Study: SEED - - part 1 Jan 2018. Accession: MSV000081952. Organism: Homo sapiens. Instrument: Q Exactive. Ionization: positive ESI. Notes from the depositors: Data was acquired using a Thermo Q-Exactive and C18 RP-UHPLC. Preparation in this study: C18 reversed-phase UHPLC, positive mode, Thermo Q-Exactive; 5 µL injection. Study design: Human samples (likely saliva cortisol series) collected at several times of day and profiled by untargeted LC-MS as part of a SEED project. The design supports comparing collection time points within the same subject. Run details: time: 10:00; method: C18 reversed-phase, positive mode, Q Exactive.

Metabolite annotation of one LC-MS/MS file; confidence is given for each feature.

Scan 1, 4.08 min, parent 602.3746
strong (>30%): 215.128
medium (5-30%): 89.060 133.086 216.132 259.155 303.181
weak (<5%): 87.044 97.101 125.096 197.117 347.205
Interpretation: Likely formula C27H52O13 ([M+NH4]+, ion C27H56NO13+).
Peak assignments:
  m/z 89.060 C4H9O2+
  m/z 97.101 C7H13+
  m/z 125.096 C8H13O+
  m/z 133.086 C6H13O3+
  m/z 215.128 C11H19O4+
  m/z 259.155 C13H23O5+
  m/z 303.181 C15H27O6+
Chance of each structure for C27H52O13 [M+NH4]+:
  O=C(O)CCCCCCCC(=O)OCCOCCOCCOCCOCCOCCOCCOCCOCCO (in silico): 0.15
  O=C(CCCCCCCC(=O)OCCOCCOCCOCCOCCO)OCCOCCOCCOCCO (in silico): 0.07
  not listed: 0.78

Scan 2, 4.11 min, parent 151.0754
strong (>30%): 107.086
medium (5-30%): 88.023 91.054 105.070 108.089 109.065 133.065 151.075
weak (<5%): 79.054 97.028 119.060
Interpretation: Likely formula C9H10O2 ([M+H]+, ion C9H11O2+).
Peak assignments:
  m/z 91.054 C7H7+ (loss of C2H4O2)
  m/z 105.070 C8H9+ (loss of CH2O2)
  m/z 107.086 C8H11+ (loss of CO2)
  m/z 109.065 C7H9O+ (loss of C2H2O)
  m/z 133.065 C9H9O+ (loss of H2O)
  m/z 151.075 C9H11O2+ (precursor)
Chance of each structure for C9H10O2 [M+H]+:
  3,4-Dimethylbenzoic acid, Cc1ccc(C(=O)O)cc1C: 0.23
  Hydrocinnamic acid, O=C(O)CCc1ccccc1: 0.09
  3,5-dimethylbenzoic acid, Cc1cc(C)cc(C(=O)O)c1: 0.08
  2,3-dimethylbenzoic acid, Cc1cccc(C(=O)O)c1C: 0.07
  2,4-dimethylbenzoic acid, Cc1ccc(C(=O)O)c(C)c1: 0.05
  not listed: 0.48

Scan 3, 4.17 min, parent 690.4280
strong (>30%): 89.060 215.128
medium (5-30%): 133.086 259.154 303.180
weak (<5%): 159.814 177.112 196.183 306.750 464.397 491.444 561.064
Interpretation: Likely formula C31H60O15 ([M+NH4]+, ion C31H64NO15+).
Peak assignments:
  m/z 89.060 C4H9O2+
  m/z 133.086 C6H13O3+
  m/z 215.128 C11H19O4+
  m/z 259.154 C13H23O5+
  m/z 303.180 C15H27O6+
Chance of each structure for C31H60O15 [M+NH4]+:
  O=C(O)CCCCCCCC(=O)OCCOCCOCCOCCOCCOCCOCCOCCOCCOCCOCCO (in silico): 0.20
  not listed: 0.80

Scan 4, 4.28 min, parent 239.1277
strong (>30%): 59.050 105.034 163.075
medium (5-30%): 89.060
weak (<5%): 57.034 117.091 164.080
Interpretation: Likely formula C13H18O4 ([M+H]+, ion C13H19O4+).
Peak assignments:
  m/z 59.050 C3H7O+ (loss of C10H12O3)
  m/z 89.060 C4H9O2+ (loss of C9H10O2)
  m/z 105.034 C7H5O+ (loss of C6H14O3)
  m/z 163.075 C10H11O2+ (loss of C3H8O2)
Chance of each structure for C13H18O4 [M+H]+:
  2-[2-(2-methoxyethoxy)ethoxy]-1-phenylethanone, COCCOCCOCC(=O)c1ccccc1: 0.14
  1-(2-hydroxypropoxy)propan-2-yl benzoate, CC(O)COCC(C)OC(=O)c1ccccc1: 0.09
  not listed: 0.77

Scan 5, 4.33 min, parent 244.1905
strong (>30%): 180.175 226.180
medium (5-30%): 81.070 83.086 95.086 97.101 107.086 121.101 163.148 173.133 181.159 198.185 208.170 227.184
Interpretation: Likely formula C13H25NO3 ([M+H]+, ion C13H26NO3+).
Peak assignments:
  m/z 81.070 C6H9+ (loss of C7H17NO3)
  m/z 83.086 C6H11+ (loss of C7H15NO3)
  m/z 95.086 C7H11+ (loss of C6H15NO3)
  m/z 97.101 C7H13+ (loss of C6H13NO3)
  m/z 107.086 C8H11+ (loss of C5H15NO3)
  m/z 121.101 C9H13+ (loss of C4H13NO3)
  m/z 163.148 C12H19+ (loss of CH7NO3)
  m/z 173.133 C13H17+ (loss of H9NO3)
  m/z 180.175 C12H22N+ (loss of CH2O2 + H2O)
  m/z 181.159 C12H21O+ (loss of CH5NO2)
  m/z 198.185 C12H24NO+ (loss of CH2O2)
  m/z 208.170 C13H22NO+ (loss of 2 H2O)
  m/z 226.180 C13H24NO2+ (loss of H2O)
Chance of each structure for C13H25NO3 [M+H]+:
  13-amino-13-oxotridecanoic acid, NC(=O)CCCCCCCCCCCC(=O)O (in silico): 0.21
  not listed: 0.79

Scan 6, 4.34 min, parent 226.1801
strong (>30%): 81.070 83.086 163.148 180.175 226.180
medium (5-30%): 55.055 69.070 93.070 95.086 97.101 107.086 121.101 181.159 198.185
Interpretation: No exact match. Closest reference: FA 13:1;O2 ([M+H-H2O]+ 227.1642), shifted by -0.9840 (+HN -O). 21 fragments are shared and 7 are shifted. Ion formula C13H24NO2+. Most simply O replaced by NH (such as acid to amide), position undetermined. The scaffold is a hypothesis. May be an in-source fragment of 5.
Peak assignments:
  m/z 55.055 C4H7+ (loss of C9H17NO2)
  m/z 69.070 C5H9+ (loss of C8H15NO2)
  m/z 81.070 C6H9+ (loss of C7H15NO2)
  m/z 83.086 C6H11+ (loss of C7H13NO2)
  m/z 93.070 C7H9+ (loss of C6H15NO2)
  m/z 95.086 C7H11+ (loss of C6H13NO2)
  m/z 97.101 C7H13+ (loss of C6H11NO2)
  m/z 107.086 C8H11+ (loss of C5H13NO2)
  m/z 121.101 C9H13+ (loss of C4H11NO2)
  m/z 163.148 C12H19+ (loss of CH5NO2)
  m/z 180.175 C12H22N+ (loss of CH2O2)
  m/z 181.159 C12H21O+ (loss of CH3NO)
  m/z 226.180 C13H24NO2+ (precursor)

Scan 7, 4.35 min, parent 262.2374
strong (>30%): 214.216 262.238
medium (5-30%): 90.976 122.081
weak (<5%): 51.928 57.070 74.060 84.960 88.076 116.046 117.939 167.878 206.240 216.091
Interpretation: Composition C14H32NO3+; not identified further.
Peak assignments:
  m/z 57.070 C4H9+
  m/z 74.060 C3H8NO+ (loss of C11H24O2)
  m/z 88.076 C4H10NO+ (loss of C10H22O2)
  m/z 122.081 C4H12NO3+ (loss of C10H20)
  m/z 214.216 C13H28NO+ (loss of CH4O2)
  m/z 262.238 C14H32NO3+ (precursor)
Chance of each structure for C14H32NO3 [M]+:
  CCCCCCCCCC[N+](O)(CCO)CCO (in silico): 0.15
  not listed: 0.85

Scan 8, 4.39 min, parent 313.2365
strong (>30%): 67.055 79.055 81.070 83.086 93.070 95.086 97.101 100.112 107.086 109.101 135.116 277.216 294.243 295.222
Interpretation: Composition C18H33O4+; not identified further.
Peak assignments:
  m/z 67.055 C5H7+
  m/z 79.055 C6H7+
  m/z 81.070 C6H9+
  m/z 83.086 C6H11+
  m/z 93.070 C7H9+
  m/z 95.086 C7H11+
  m/z 97.101 C7H13+
  m/z 107.086 C8H11+
  m/z 109.101 C8H13+
  m/z 135.116 C10H15+ (loss of C8H18O4)
  m/z 277.216 C18H29O2+ (loss of 2 H2O)

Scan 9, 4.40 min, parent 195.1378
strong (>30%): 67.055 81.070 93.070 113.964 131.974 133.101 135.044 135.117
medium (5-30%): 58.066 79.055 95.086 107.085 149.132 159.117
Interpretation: Composition C12H19O2+; not identified further.
Peak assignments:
  m/z 67.055 C5H7+ (loss of C7H12O2)
  m/z 79.055 C6H7+ (loss of C6H12O2)
  m/z 81.070 C6H9+ (loss of C6H10O2)
  m/z 93.070 C7H9+ (loss of C5H10O2)
  m/z 95.086 C7H11+ (loss of C5H8O2)
  m/z 107.085 C8H11+ (loss of C4H8O2)
  m/z 133.101 C10H13+ (loss of C2H6O2)
  m/z 135.117 C10H15+ (loss of C2H4O2)
  m/z 149.132 C11H17+ (loss of CH2O2)
  m/z 159.117 C12H15+ (loss of 2 H2O)

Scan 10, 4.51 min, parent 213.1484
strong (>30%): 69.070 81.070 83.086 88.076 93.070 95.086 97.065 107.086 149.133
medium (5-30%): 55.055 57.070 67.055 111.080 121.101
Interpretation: Putatively Dodecanedioic acid (C12H22O4, [M+H-H2O]+): O=C(O)CCCCCCCCCCC(=O)O Chain, branch and double-bond positions are not determined.
Peak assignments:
  m/z 55.055 C4H7+ (loss of C8H14O3)
  m/z 57.070 C4H9+ (loss of C8H12O3)
  m/z 67.055 C5H7+ (loss of C7H14O3)
  m/z 69.070 C5H9+ (loss of C7H12O3)
  m/z 81.070 C6H9+ (loss of C6H12O3)
  m/z 83.086 C6H11+ (loss of C6H10O3)
  m/z 93.070 C7H9+ (loss of C5H12O3)
  m/z 95.086 C7H11+ (loss of C5H10O3)
  m/z 97.065 C6H9O+ (loss of C6H12O2)
  m/z 107.086 C8H11+ (loss of C4H10O3)
  m/z 111.080 C7H11O+ (loss of C5H10O2)
  m/z 121.101 C9H13+ (loss of C3H8O3)
  m/z 149.133 C11H17+ (loss of CH2O2 + H2O)

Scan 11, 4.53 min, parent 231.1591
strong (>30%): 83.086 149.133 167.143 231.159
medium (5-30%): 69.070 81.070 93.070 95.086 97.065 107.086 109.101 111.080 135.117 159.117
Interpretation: [M+H]+, C12H22O4, O=C(O)CCCCCCCCCCC(=O)O, Dodecanedioic acid [level 2] Branching and double-bond position are not determined by this spectrum.
Peak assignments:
  m/z 69.070 C5H9+ (loss of C7H14O4)
  m/z 81.070 C6H9+ (loss of C6H14O4)
  m/z 83.086 C6H11+ (loss of C6H12O4)
  m/z 93.070 C7H9+ (loss of C5H14O4)
  m/z 95.086 C7H11+ (loss of C5H12O4)
  m/z 97.065 C6H9O+ (loss of C6H14O3)
  m/z 107.086 C8H11+ (loss of C4H12O4)
  m/z 109.101 C8H13+ (loss of C4H10O4)
  m/z 111.080 C7H11O+ (loss of C5H12O3)
  m/z 135.117 C10H15+ (loss of C2H8O4)
  m/z 149.133 C11H17+ (loss of CH6O4)
  m/z 159.117 C12H15+ (loss of H8O4)
  m/z 167.143 C11H19O+ (loss of CH2O2 + H2O)
  m/z 231.159 C12H23O4+ (precursor)

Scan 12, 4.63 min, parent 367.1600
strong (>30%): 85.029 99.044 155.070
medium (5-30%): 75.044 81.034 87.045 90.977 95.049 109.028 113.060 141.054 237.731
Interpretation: Best ion formula, uncertain: C15H27O10+.
Peak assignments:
  m/z 75.044 C3H7O2+
  m/z 81.034 C5H5O+
  m/z 85.029 C4H5O2+
  m/z 87.045 C4H7O2+
  m/z 95.049 C6H7O+
  m/z 99.044 C5H7O2+
  m/z 109.028 C6H5O2+
  m/z 113.060 C6H9O2+
  m/z 141.054 C7H9O3+
  m/z 155.070 C8H11O3+

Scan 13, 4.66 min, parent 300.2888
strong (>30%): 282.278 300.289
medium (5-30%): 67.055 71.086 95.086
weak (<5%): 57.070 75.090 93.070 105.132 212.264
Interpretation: Composition C18H38NO2+; not identified further.
Peak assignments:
  m/z 57.070 C4H9+
  m/z 67.055 C5H7+
  m/z 71.086 C5H11+
  m/z 93.070 C7H9+
  m/z 95.086 C7H11+
  m/z 282.278 C18H36NO+ (loss of H2O)
  m/z 300.289 C18H38NO2+ (precursor)

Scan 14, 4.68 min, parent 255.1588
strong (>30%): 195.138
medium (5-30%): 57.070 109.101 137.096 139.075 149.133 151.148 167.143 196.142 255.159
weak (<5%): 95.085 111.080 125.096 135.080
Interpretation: Likely formula C14H22O4 ([M+H]+, ion C14H23O4+).
Peak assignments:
  m/z 57.070 C4H9+ (loss of C10H14O4)
  m/z 95.085 C7H11+ (loss of C7H12O4)
  m/z 109.101 C8H13+ (loss of C6H10O4)
  m/z 111.080 C7H11O+ (loss of C7H12O3)
  m/z 125.096 C8H13O+ (loss of C6H10O3)
  m/z 135.080 C9H11O+ (loss of C5H12O3)
  m/z 137.096 C9H13O+ (loss of C5H10O3)
  m/z 139.075 C8H11O2+ (loss of C6H12O2)
  m/z 149.133 C11H17+ (loss of C3H6O4)
  m/z 151.148 C11H19+ (loss of C3H4O4)
  m/z 167.143 C11H19O+ (loss of C3H4O3)
  m/z 195.138 C12H19O2+ (loss of C2H4O2)
  m/z 255.159 C14H23O4+ (precursor)

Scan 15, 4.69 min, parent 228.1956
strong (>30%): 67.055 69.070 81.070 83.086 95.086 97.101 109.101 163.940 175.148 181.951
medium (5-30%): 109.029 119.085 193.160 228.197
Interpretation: Composition C13H26NO2+; not identified further.
Peak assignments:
  m/z 67.055 C5H7+ (loss of C8H19NO2)
  m/z 69.070 C5H9+ (loss of C8H17NO2)
  m/z 81.070 C6H9+ (loss of C7H17NO2)
  m/z 83.086 C6H11+ (loss of C7H15NO2)
  m/z 95.086 C7H11+ (loss of C6H15NO2)
  m/z 97.101 C7H13+ (loss of C6H13NO2)
  m/z 109.101 C8H13+ (loss of C5H13NO2)
  m/z 119.085 C9H11+ (loss of C4H15NO2)
  m/z 175.148 C13H19+ (loss of 2 H2O + NH3)
  m/z 193.160 C13H21O+ (loss of H2O + NH3)
  m/z 228.197 C13H26NO2+ (precursor)

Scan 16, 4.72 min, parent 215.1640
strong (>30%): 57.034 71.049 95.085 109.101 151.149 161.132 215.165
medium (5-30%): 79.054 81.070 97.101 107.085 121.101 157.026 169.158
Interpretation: Likely formula C12H22O3 ([M+H]+, ion C12H23O3+).
Peak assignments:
  m/z 57.034 C3H5O+ (loss of C9H18O2)
  m/z 71.049 C4H7O+ (loss of C8H16O2)
  m/z 79.054 C6H7+ (loss of C6H16O3)
  m/z 81.070 C6H9+ (loss of C6H14O3)
  m/z 95.085 C7H11+ (loss of C5H12O3)
  m/z 97.101 C7H13+ (loss of C5H10O3)
  m/z 107.085 C8H11+ (loss of C4H12O3)
  m/z 109.101 C8H13+ (loss of C4H10O3)
  m/z 121.101 C9H13+ (loss of C3H10O3)
  m/z 151.149 C11H19+ (loss of CH2O2 + H2O)
  m/z 161.132 C12H17+ (loss of 3 H2O)
  m/z 169.158 C11H21O+ (loss of CH2O2)
  m/z 215.165 C12H23O3+ (precursor)
Chance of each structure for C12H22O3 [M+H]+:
  10-oxododecanoic acid, CCC(=O)CCCCCCCCC(=O)O: 0.25
  not listed: 0.75

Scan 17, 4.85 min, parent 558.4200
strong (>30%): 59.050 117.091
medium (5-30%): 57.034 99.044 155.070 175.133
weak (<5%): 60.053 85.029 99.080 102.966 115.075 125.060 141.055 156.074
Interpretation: [M+NH4]+ of C27H56O10: PPG (9), CC(O)COC(C)COC(C)COC(C)COC(C)COC(C)COC(C)COC(C)COC(C)CO. Likely class: Organooxygen compounds.
Peak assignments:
  m/z 57.034 C3H5O+
  m/z 59.050 C3H7O+
  m/z 99.044 C5H7O2+
  m/z 117.091 C6H13O2+
  m/z 155.070 C8H11O3+
  m/z 175.133 C9H19O3+
Chance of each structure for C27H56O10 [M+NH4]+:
  PPG (9), CC(O)COC(C)COC(C)COC(C)COC(C)COC(C)COC(C)COC(C)COC(C)CO: 0.96
  not listed: 0.04

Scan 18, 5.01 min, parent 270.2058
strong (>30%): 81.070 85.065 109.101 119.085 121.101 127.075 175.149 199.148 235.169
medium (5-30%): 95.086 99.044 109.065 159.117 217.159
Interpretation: Likely formula C15H24O3 ([M+NH4]+, ion C15H28NO3+).
Peak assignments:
  m/z 81.070 C6H9+ (loss of C9H19NO3)
  m/z 85.065 C5H9O+ (loss of C10H19NO2)
  m/z 95.086 C7H11+ (loss of C8H17NO3)
  m/z 99.044 C5H7O2+ (loss of C10H21NO)
  m/z 109.065 C7H9O+ (loss of C8H19NO2)
  m/z 109.101 C8H13+ (loss of C7H15NO3)
  m/z 119.085 C9H11+ (loss of C6H17NO3)
  m/z 121.101 C9H13+ (loss of C6H15NO3)
  m/z 127.075 C7H11O2+ (loss of C8H17NO)
  m/z 159.117 C12H15+ (loss of C3H13NO3)
  m/z 175.149 C13H19+ (loss of C2H9NO3)
  m/z 199.148 C15H19+ (loss of H9NO3)
  m/z 217.159 C15H21O+ (loss of 2 H2O + NH3)
  m/z 235.169 C15H23O2+ (loss of H2O + NH3)

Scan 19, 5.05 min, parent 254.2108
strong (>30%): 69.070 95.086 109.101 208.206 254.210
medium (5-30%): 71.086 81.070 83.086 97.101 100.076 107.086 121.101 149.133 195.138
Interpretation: Composition C15H28NO2+; not identified further.
Peak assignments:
  m/z 69.070 C5H9+ (loss of C10H19NO2)
  m/z 71.086 C5H11+ (loss of C10H17NO2)
  m/z 81.070 C6H9+ (loss of C9H19NO2)
  m/z 83.086 C6H11+ (loss of C9H17NO2)
  m/z 95.086 C7H11+ (loss of C8H17NO2)
  m/z 97.101 C7H13+ (loss of C8H15NO2)
  m/z 100.076 C5H10NO+ (loss of C10H18O)
  m/z 107.086 C8H11+ (loss of C7H17NO2)
  m/z 109.101 C8H13+ (loss of C7H15NO2)
  m/z 121.101 C9H13+ (loss of C6H15NO2)
  m/z 149.133 C11H17+ (loss of C4H11NO2)
  m/z 195.138 C12H19O2+ (loss of C3H9N)
  m/z 208.206 C14H26N+ (loss of CH2O2)
  m/z 254.210 C15H28NO2+ (precursor)

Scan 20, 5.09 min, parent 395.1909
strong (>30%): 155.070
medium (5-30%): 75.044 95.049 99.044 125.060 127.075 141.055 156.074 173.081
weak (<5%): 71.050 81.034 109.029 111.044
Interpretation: Likely formula C17H30O10 ([M+H]+, ion C17H31O10+).
Peak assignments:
  m/z 75.044 C3H7O2+
  m/z 81.034 C5H5O+
  m/z 95.049 C6H7O+
  m/z 99.044 C5H7O2+
  m/z 125.060 C7H9O2+
  m/z 127.075 C7H11O2+
  m/z 141.055 C7H9O3+
  m/z 155.070 C8H11O3+
  m/z 173.081 C8H13O4+
Chance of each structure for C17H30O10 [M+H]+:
  COCC1OC(OC2C3COC(O3)C(OC)C2OC)C(OC)C(OC)C1O (in silico): 0.10
  COCC1OC(OC2C3COC(O3)C(O)C2OC)C(OC)C(OC)C1OC (in silico): 0.03
  COCC1OC(OC2C=C(OC)C(O)OC2CO)C(OC)C(OC)C1OC: 0.03
  COCC1OC(OC2C3COC(O3)C(OC)C2OC)C(O)C(OC)C1OC (in silico): 0.03
  not listed: 0.81
